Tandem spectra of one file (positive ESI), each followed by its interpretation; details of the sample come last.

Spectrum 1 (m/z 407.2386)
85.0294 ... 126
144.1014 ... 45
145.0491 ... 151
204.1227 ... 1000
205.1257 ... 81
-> Composition C18H35N2O8+; not identified further. Estimated probability 0.98. Retention 18 s.
Peak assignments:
85.0294 = C4H5O2+
144.1014 = C7H14NO2+
145.0491 = C6H9O4+
204.1227 = C9H18NO4+

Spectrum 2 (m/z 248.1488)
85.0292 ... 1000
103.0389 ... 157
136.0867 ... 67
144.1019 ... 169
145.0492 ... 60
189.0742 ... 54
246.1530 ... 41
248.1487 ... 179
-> CAR 4:0;O, C11H21NO5, [M+H]+; acylcarnitine by its class-specific fragments. Retention 21 s.
Peak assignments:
85.0292 = C4H5O2+
103.0389 = C4H7O3+
144.1019 = C7H14NO2+
145.0492 = C6H9O4+
248.1487 = C11H22NO5+ (precursor)

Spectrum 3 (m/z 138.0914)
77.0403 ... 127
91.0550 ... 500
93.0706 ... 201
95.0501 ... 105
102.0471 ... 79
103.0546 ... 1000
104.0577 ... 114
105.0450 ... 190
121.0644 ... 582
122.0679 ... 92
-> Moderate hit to Tyramine, C(N)Cc1ccc(O)cc1; C8H11NO as [M+H]+. The formula is firmer than the structure. Could also be m-Tyramine (NCCc1cccc(O)c1). Class: Benzenoids / Benzene and substituted derivatives. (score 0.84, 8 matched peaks). Retention 22 s.
Peak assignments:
91.0550 = C7H7+ (loss of CH5NO)
93.0706 = C7H9+ (loss of CH3NO)
95.0501 = C6H7O+ (loss of C2H5N)
103.0546 = C8H7+ (loss of H2O + NH3)
121.0644 = C8H9O+ (loss of NH3)

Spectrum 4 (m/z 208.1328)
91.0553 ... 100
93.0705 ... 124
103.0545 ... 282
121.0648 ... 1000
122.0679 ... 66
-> Composition C12H18NO2+; not identified further. Estimated probability 1.00. Retention 32 s.
Peak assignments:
91.0553 = C7H7+
93.0705 = C7H9+
103.0545 = C8H7+
121.0648 = C8H9O+ (loss of C4H9NO)

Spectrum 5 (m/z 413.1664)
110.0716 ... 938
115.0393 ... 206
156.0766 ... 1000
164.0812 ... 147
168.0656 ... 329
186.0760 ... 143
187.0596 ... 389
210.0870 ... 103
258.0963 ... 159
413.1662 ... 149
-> C17H25N4O8+; most likely C17H24N4O8 as [M+H]+. No structure assigned. Likely class: Peptidomimetics. Estimated probability 0.91. Retention 39 s.
Peak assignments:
110.0716 = C5H8N3+
115.0393 = C5H7O3+
156.0766 = C6H10N3O2+
164.0812 = C8H10N3O+
168.0656 = C8H10NO3+
186.0760 = C8H12NO4+
187.0596 = C8H11O5+
210.0870 = C9H12N3O3+
413.1662 = C17H25N4O8+ (precursor)

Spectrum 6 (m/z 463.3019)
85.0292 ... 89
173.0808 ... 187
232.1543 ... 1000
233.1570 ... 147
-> Composition C22H43N2O8+; not identified further. Estimated probability 0.97. Retention 44 s.
Peak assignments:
85.0292 = C4H5O2+
173.0808 = C8H13O4+
232.1543 = C11H22NO4+

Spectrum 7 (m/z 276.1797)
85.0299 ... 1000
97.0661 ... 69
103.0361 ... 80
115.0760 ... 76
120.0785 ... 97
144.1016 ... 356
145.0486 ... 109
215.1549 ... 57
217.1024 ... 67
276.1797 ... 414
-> Fragments are those of a acylcarnitine. Mass fits CAR 6:0;O, C13H25NO5, as [M+H]+. Retention 56 s.
Peak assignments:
115.0760 = C6H11O2+
144.1016 = C7H14NO2+
276.1797 = C13H26NO5+ (precursor)

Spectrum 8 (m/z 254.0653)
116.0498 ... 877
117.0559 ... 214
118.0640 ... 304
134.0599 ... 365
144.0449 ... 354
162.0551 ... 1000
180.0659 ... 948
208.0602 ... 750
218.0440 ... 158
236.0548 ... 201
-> C11H12NO6+; most likely C11H11NO6 as [M+H]+. No structure assigned. Estimated probability 0.97. Retention 61 s.
Peak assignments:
116.0498 = C8H6N+
134.0599 = C8H8NO+
144.0449 = C9H6NO+
162.0551 = C9H8NO2+ (loss of C2H4O4)
180.0659 = C9H10NO3+ (loss of C2H2O3)
208.0602 = C10H10NO4+ (loss of CH2O2)
218.0440 = C11H8NO4+ (loss of 2 H2O)
236.0548 = C11H10NO5+ (loss of H2O)

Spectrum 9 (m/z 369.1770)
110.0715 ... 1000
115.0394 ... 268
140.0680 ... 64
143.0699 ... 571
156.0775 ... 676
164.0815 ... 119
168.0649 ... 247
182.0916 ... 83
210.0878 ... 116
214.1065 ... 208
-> C16H25N4O6+; most likely C16H24N4O6 as [M+H]+. No structure assigned. Likely class: Peptidomimetics. Estimated probability 0.98. Retention 72 s.
Peak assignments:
110.0715 = C5H8N3+
115.0394 = C5H7O3+
143.0699 = C7H11O3+
156.0775 = C6H10N3O2+
164.0815 = C8H10N3O+
168.0649 = C8H10NO3+
182.0916 = C8H12N3O2+
210.0878 = C9H12N3O3+
Ranked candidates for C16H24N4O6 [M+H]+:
CCOC(=O)CCCC(=O)NCCC(=O)NC(Cc1cnc[nH]1)C(=O)O (in silico) 21%
something else 79%

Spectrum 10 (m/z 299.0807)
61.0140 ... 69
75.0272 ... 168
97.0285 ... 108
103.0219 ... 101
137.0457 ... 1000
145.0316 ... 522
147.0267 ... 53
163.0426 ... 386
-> Level 2: 5'-Methylthioinosine | C11H14N4O4S | [M+H]+ | CSCC1OC(n2cnc3c(=O)[nH]cnc32)C(O)C1O. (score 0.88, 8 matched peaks). Retention 80 s.
Peak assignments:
75.0272 = C3H7S+
97.0285 = C5H5O2+
103.0219 = C4H7OS+
137.0457 = C5H5N4O+
145.0316 = C6H9O2S+
163.0426 = C6H11O3S+

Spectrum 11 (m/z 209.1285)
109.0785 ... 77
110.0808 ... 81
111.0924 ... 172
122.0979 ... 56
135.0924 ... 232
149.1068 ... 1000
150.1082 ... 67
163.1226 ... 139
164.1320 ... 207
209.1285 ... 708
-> Composition C11H17N2O2+; not identified further. Estimated probability 0.98. Retention 97 s.
Peak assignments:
111.0924 = C6H11N2+ (loss of C5H6O2)
135.0924 = C8H11N2+ (loss of C3H6O2)
149.1068 = C9H13N2+ (loss of C2H4O2)
163.1226 = C10H15N2+ (loss of CH2O2)
164.1320 = C10H16N2+•
209.1285 = C11H17N2O2+ (precursor)

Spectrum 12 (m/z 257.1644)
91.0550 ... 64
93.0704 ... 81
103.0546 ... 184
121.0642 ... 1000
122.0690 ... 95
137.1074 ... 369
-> Composition C16H21N2O+; not identified further. Estimated probability 1.00. Retention 122 s.
Peak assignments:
91.0550 = C7H7+
93.0704 = C7H9+
103.0546 = C8H7+
121.0642 = C8H9O+
137.1074 = C8H13N2+

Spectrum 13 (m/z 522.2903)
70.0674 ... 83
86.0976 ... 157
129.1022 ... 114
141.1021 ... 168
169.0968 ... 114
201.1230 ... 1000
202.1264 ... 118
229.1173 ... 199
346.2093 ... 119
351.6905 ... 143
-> Not annotated. Retention 201 s.

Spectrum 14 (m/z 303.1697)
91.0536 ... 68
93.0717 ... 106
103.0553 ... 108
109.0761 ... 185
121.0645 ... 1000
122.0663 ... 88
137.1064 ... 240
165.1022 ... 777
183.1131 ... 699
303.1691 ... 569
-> Composition C17H23N2O3+; not identified further. Estimated probability 0.94. Retention 205 s.
Peak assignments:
91.0536 = C7H7+
103.0553 = C8H7+
109.0761 = C6H9N2+
121.0645 = C8H9O+
165.1022 = C9H13N2O+
183.1131 = C9H15N2O2+
303.1691 = C17H23N2O3+ (precursor)

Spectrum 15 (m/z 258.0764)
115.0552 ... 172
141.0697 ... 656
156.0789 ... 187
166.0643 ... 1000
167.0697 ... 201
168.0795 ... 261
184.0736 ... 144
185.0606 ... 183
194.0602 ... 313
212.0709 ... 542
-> Composition C14H12NO4+; not identified further. Estimated probability 0.98. Retention 235 s.
Peak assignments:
115.0552 = C9H7+
141.0697 = C11H9+
166.0643 = C12H8N+ (loss of C2H4O4)
185.0606 = C12H9O2+ (loss of C2H3NO2)
194.0602 = C13H8NO+ (loss of CH2O2 + H2O)
212.0709 = C13H10NO2+ (loss of CH2O2)

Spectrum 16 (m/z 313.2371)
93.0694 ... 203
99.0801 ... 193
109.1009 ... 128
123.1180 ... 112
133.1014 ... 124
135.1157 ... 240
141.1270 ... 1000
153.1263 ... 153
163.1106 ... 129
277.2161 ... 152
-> Composition C18H33O4+; not identified further. Estimated probability 1.00. Retention 333 s.
Peak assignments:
93.0694 = C7H9+
99.0801 = C6H11O+
109.1009 = C8H13+
133.1014 = C10H13+
141.1270 = C9H17O+
277.2161 = C18H29O2+ (loss of 2 H2O)

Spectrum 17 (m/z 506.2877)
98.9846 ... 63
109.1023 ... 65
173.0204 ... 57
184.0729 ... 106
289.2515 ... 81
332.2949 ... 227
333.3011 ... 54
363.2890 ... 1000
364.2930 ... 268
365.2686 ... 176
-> Composition C24H45NO8P+; not identified further. Likely class: Glycerophospholipids. Estimated probability 0.95. Retention 419 s.
Peak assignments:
98.9846 = H4O4P+
109.1023 = C8H13+
173.0204 = C3H10O6P+
184.0729 = C5H15NO4P+
289.2515 = C20H33O+
332.2949 = C22H38NO+
363.2890 = C23H39O3+
365.2686 = C22H37O4+

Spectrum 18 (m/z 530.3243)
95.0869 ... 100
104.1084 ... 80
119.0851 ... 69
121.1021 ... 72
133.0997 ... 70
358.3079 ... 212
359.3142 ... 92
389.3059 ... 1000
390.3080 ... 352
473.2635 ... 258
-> Composition C27H49NO7P+; not identified further. Likely class: Glycerophospholipids. Estimated probability 1.00. Retention 434 s.
Peak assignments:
119.0851 = C9H11+
121.1021 = C9H13+
389.3059 = C25H41O3+

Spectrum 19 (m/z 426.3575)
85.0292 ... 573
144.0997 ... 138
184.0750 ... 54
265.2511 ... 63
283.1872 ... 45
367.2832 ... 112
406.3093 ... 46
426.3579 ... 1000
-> Composition C25H48NO4+; not identified further. Likely class: Fatty Acyls. Estimated probability 1.00. Retention 454 s.
Peak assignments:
85.0292 = C4H5O2+
367.2832 = C22H39O4+ (loss of C3H9N)
426.3579 = C25H48NO4+ (precursor)

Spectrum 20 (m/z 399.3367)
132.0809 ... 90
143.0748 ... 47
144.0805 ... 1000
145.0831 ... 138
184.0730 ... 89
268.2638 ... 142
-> C26H43N2O+; most likely C26H42N2O as [M+H]+. No structure assigned. Likely class: Indoles and derivatives. Estimated probability 0.98. Retention 464 s.
Peak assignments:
132.0809 = C9H10N+
144.0805 = C10H10N+
268.2638 = C17H34NO+

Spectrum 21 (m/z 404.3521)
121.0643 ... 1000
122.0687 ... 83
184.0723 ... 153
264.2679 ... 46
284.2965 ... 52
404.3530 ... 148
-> Composition C26H46NO2+; not identified further. Likely class: Phenols. Estimated probability 1.00. Retention 473 s.
Peak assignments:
121.0643 = C8H9O+
264.2679 = C18H34N+
284.2965 = C18H38NO+
404.3530 = C26H46NO2+ (precursor)

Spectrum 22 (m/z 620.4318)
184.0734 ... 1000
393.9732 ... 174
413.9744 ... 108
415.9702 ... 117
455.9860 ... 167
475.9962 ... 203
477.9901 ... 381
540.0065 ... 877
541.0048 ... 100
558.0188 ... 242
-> [M+H]+ of PC 24:1, C32H62NO8P (rule-based lipid annotation). Retention 484 s.
Peak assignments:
184.0734 = C5H15NO4P+

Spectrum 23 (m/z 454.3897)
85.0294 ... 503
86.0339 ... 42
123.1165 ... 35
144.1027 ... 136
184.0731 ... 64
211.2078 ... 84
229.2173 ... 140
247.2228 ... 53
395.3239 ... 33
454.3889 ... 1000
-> Composition C27H52NO4+; not identified further. Likely class: Fatty Acyls. Estimated probability 0.99. Retention 492 s.
Peak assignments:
85.0294 = C4H5O2+
123.1165 = C9H15+
144.1027 = C7H14NO2+
184.0731 = C9H12O4+•
229.2173 = C14H29O2+
454.3889 = C27H52NO4+ (precursor)

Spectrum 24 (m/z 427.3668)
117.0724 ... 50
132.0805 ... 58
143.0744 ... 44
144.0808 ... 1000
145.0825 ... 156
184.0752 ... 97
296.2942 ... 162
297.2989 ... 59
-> C28H47N2O+; most likely C28H46N2O as [M+H]+. No structure assigned. Likely class: Indoles and derivatives. Estimated probability 0.97. Retention 500 s.
Peak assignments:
132.0805 = C9H10N+
144.0808 = C10H10N+
184.0752 = C12H10NO+
296.2942 = C19H38NO+

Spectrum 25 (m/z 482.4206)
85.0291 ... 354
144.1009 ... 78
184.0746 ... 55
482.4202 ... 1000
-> Composition C29H56NO4+; not identified further. Likely class: Fatty Acyls. Estimated probability 1.00. Retention 529 s.
Peak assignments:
85.0291 = C4H5O2+
482.4202 = C29H56NO4+ (precursor)

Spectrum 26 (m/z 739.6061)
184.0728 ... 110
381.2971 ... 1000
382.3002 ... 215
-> Composition C42H84NaO8+; not identified further. Estimated probability 0.96. Retention 546 s.
Peak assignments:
184.0728 = C9H12O4+•
381.2971 = C21H42NaO4+

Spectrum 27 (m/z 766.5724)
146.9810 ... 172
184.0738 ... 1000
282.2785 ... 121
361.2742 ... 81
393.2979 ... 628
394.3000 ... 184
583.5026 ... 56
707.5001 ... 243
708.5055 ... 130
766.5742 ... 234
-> Composition C44H81NO7P+; not identified further. Likely class: Glycerophospholipids. Estimated probability 1.00. Retention 582 s.
Peak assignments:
184.0738 = C5H15NO4P+
282.2785 = C18H36NO+
361.2742 = C23H37O3+
707.5001 = C41H72O7P+ (loss of C3H9N)
708.5055 = C41H73O7P+•
766.5742 = C44H81NO7P+ (precursor)

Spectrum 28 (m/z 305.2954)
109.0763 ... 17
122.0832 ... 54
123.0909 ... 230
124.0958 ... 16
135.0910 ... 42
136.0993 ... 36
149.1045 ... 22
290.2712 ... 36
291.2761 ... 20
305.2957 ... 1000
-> Ion formula probably C20H37N2+. Estimated probability 0.64. Retention 596 s.
Peak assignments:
109.0763 = C6H9N2+
122.0832 = C7H10N2+•
123.0909 = C7H11N2+
135.0910 = C8H11N2+
136.0993 = C8H12N2+•
290.2712 = C19H34N2+•
305.2957 = C20H37N2+ (precursor)

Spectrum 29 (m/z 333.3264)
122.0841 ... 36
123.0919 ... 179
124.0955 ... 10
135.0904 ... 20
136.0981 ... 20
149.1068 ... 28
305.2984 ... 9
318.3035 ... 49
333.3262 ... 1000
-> Composition C22H41N2+; not identified further. Estimated probability 0.99. Retention 639 s.
Peak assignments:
122.0841 = C7H10N2+•
123.0919 = C7H11N2+
149.1068 = C9H13N2+
318.3035 = C21H38N2+•
333.3262 = C22H41N2+ (precursor)
Ranked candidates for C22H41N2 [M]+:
N,N-dimethyl-1-pentadecylpyridin-1-ium-4-amine, CCCCCCCCCCCCCCC[n+]1ccc(N(C)C)cc1 30%
something else 70%

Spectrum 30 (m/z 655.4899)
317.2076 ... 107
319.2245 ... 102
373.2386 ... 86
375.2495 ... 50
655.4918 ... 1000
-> C39H68NaO6+; most likely C39H68O6 as [M+Na]+. No structure assigned. Estimated probability 0.93. Retention 654 s.
Peak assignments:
317.2076 = C18H30NaO3+
319.2245 = C18H32NaO3+
373.2386 = C23H33O4+
375.2495 = C21H36NaO4+
655.4918 = C39H68NaO6+ (precursor)

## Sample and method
Source given for the study: food metagenome
Acquired on: maXis
Sample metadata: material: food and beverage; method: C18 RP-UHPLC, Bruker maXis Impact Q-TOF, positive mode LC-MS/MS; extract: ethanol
Data set: Global Foodomics dataset 3500
Repository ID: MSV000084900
